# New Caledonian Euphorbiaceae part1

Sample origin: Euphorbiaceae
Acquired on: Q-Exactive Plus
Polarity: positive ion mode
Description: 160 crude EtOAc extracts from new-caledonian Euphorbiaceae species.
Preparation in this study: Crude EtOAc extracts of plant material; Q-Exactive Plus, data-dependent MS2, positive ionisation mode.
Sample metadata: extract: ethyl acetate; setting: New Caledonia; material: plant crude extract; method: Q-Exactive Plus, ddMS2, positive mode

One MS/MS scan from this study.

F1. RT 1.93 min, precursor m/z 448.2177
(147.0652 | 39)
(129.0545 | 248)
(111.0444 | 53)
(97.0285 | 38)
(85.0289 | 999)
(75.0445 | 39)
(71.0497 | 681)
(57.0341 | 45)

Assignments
F1 (448.2177): [M+NH4]+, C20H30O10, CC1OC(OCC2OC(OCCc3ccccc3)C(O)C(O)C2O)C(O)C(O)C1O, 2-Phenylethyl D-rutinoside [level 2] Stereochemistry is not determined. Class: Organic oxygen compounds > Organooxygen compounds.
Annotated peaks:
  57.0341: C3H5O+
  71.0497: C4H7O+
  75.0445: C3H7O2+
  85.0289: C4H5O2+
  97.0285: C5H5O2+
  111.0444: C6H7O2+
  129.0545: C6H9O3+
